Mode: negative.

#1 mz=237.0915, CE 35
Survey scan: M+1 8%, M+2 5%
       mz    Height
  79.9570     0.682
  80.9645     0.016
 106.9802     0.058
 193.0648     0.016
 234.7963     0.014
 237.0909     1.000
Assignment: 4-(2-Hydroxyethyl)-1-piperazineethanesulfonic acid, O=S(=O)(O)CCN1CCN(CCO)CC1; C8H18N2O4S, [M-H]-. No standard was run. Class: Diazinanes. RT = 172 s.
Candidates for C8H18N2O4S [M-H]-, with the chance of each: 4-(2-Hydroxyethyl)-1-piperazineethanesulfonic acid, O=S(=O)(O)CCN1CCN(CCO)CC1 0.94 | not listed 0.06

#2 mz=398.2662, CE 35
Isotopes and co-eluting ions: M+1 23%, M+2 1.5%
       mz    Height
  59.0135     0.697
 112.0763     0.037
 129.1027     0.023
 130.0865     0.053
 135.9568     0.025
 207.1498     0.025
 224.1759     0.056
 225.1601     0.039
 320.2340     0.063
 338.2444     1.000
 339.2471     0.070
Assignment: Tentative composition C20H36N3O5-. RT = 84 s

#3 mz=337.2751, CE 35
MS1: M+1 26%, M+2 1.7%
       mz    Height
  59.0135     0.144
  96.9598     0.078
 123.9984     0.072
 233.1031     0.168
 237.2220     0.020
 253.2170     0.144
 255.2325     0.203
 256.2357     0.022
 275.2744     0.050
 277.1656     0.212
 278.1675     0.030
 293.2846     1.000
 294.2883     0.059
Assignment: Ion C21H37O3-, likely [M-H]- of C21H38O3; structure open. RT = 63 s

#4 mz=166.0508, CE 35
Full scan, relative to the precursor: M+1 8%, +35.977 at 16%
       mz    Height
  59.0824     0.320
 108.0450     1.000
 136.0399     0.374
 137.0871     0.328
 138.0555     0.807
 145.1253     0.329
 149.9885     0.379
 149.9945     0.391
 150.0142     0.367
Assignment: Ion C8H8NO3-, likely [M-H]- of C8H9NO3; structure open. RT = 111 s.
Candidates for C8H9NO3 [M-H]-, with the chance of each: Pyridoxal, Cc1ncc(CO)c(C=O)c1O 0.49 | Isopyridoxal, Cc1ncc(C=O)c(CO)c1O 0.12 | 3-hydroxy-5-(hydroxymethyl)-4-methylpyridine-2-carbaldehyde, Cc1c(CO)cnc(C=O)c1O 0.04 | not listed 0.35

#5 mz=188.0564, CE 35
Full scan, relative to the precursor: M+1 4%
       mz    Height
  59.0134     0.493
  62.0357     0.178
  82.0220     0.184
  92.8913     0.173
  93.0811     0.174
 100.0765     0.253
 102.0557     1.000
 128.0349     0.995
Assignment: Ion formula C7H10NO5-; adduct and structure open. RT = 333 s

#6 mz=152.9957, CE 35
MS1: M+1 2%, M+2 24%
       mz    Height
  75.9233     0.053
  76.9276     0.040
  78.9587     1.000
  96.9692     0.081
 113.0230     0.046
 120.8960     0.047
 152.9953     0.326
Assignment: Ion formula C3H6O5P-; adduct and structure open. RT = 169 s

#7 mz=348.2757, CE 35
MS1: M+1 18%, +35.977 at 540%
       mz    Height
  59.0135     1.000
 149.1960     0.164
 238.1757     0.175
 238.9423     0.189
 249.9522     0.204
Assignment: Ion formula C18H38NO5-; adduct and structure open. RT = 84 s

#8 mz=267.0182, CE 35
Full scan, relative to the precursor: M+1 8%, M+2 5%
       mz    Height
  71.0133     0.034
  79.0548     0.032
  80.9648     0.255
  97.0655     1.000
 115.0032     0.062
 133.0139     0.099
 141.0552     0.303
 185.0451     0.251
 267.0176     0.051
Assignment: C8H11O8S- fits the precursor and fragments; [M-H]- of C8H12O8S. Structure not assigned. RT = 359 s

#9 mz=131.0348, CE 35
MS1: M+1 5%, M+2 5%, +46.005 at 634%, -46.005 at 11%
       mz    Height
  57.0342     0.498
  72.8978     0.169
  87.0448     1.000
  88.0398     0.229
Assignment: Ion formula C5H7O4-; adduct and structure open. RT = 169 s

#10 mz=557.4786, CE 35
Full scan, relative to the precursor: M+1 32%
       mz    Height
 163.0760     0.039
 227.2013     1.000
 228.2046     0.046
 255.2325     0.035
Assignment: Tentative composition C33H65O6-. This ion alone may not settle the call. RT = 68 s

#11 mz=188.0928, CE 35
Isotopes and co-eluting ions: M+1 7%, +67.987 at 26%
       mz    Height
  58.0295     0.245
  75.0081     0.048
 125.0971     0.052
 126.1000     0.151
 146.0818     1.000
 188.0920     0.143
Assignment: Ion C8H14NO4-, likely [M-H]- of C8H15NO4; structure open. RT = 169 s

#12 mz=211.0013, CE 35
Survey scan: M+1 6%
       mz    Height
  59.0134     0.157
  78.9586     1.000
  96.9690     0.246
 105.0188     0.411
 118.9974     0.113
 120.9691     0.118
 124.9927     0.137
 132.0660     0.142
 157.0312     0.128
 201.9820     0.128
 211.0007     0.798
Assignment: Ion C5H8O7P-, likely [M-H]- of C5H9O7P; structure open. RT = 171 s

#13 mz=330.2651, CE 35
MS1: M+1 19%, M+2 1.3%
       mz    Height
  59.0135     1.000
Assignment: Tentative composition C18H36NO4-. RT = 70 s

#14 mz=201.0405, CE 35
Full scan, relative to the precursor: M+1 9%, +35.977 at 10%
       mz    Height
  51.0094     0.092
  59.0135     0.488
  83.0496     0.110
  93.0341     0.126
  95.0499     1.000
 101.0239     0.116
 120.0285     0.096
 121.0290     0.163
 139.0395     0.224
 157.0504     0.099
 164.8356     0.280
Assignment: Ion C8H9O6-, likely [M-H]- of C8H10O6; structure open. RT = 93 s.
Candidates for C8H10O6 [M-H]-, with the chance of each: O=C(O)C1=CC(O)C(O)C(C(=O)O)C1 (in silico) 0.20 | not listed 0.80

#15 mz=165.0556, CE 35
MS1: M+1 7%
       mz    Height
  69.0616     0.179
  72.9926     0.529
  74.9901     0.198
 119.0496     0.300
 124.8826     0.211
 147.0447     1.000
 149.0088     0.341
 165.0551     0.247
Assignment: Ion formula C9H9O3-; adduct and structure open. RT = 81 s

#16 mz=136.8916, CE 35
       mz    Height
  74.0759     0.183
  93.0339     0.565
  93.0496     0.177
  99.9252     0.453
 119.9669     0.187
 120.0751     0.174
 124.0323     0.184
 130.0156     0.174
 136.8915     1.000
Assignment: Unassigned. RT = 324 s

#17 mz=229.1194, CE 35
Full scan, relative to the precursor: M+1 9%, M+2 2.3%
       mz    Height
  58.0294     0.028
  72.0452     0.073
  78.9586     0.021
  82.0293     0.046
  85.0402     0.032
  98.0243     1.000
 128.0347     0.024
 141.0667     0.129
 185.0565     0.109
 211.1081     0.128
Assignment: Ion C10H17N2O4-, likely [M-H]- of C10H18N2O4; structure open. RT = 169 s.
Candidates for C10H18N2O4 [M-H]-, with the chance of each: CC(=O)NCCCCNC(=O)CCC(=O)O (in silico) 0.07 | 4-[2-(2-methylpropanoylamino)ethylamino]-4-oxobutanoic acid, CC(C)C(=O)NCCNC(=O)CCC(=O)O 0.06 | 4-[2-(butanoylamino)ethylamino]-4-oxobutanoic acid, CCCC(=O)NCCNC(=O)CCC(=O)O 0.05 | not listed 0.82

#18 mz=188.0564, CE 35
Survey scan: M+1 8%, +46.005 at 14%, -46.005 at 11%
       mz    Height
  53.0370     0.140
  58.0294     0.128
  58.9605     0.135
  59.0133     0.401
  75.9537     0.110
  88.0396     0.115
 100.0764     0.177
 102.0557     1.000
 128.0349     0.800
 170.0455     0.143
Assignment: Level 3: C7H11NO5 | [M-H]- | N-acetyl-dl-glutamic acid or isomer | CC(=O)NC(CCC(=O)O)C(=O)O. Compound class: Organic acids and derivatives > Carboxylic acids and derivatives. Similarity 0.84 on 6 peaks. RT = 356 s

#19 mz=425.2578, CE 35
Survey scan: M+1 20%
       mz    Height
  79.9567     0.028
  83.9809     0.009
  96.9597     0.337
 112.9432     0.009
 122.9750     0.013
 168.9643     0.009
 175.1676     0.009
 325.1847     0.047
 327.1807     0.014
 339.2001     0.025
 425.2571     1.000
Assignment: Ion C20H41O7S-, likely [M-H]- of C20H42O7S; structure open. Class: Organic sulfuric acids and derivatives. RT = 57 s.
Candidates for C20H42O7S [M-H]-, with the chance of each: 2-[2-(2-tetradecoxyethoxy)ethoxy]ethyl hydrogen sulfate, CCCCCCCCCCCCCCOCCOCCOCCOS(=O)(=O)O 0.51 | not listed 0.49

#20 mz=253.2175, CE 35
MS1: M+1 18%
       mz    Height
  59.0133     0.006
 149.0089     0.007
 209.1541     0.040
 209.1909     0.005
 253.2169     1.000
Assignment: Ion formula C16H29O2-; adduct and structure open. Possibly formed in the source. RT = 69 s

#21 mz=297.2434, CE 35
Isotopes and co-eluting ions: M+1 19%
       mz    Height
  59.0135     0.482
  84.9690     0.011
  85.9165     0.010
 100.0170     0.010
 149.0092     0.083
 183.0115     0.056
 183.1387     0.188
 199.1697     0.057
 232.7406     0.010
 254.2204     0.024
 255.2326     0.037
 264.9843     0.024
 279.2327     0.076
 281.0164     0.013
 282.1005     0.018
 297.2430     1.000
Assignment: Ion C18H33O3-, likely [M-H]- of C18H34O3; structure open. RT = 67 s

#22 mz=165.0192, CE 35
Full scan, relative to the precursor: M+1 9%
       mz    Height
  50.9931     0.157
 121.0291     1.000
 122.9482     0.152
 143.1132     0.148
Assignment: Ion C8H5O4-, likely [M-H]- of C8H6O4; structure open. RT = 113 s

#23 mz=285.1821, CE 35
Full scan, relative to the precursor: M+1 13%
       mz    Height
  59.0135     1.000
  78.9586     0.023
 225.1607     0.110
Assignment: Tentative composition C14H25N2O4-. RT = 86 s

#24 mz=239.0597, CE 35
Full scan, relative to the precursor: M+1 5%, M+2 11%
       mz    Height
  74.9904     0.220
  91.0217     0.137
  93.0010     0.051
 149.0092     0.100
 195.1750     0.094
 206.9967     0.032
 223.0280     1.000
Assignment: Level 4: C8H16O6S | [M-H]-. RT = 68 s

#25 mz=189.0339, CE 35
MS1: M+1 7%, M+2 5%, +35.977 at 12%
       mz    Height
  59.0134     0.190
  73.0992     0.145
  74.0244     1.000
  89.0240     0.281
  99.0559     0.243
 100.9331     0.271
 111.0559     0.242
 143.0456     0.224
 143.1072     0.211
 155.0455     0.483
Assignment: Ion formula C6H9N2O3S-; adduct and structure open. Class: Carboxylic acids and derivatives. RT = 152 s

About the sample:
Organism: Vibrio cholerae
MS platform: Thermo Fusion Orbitrap
This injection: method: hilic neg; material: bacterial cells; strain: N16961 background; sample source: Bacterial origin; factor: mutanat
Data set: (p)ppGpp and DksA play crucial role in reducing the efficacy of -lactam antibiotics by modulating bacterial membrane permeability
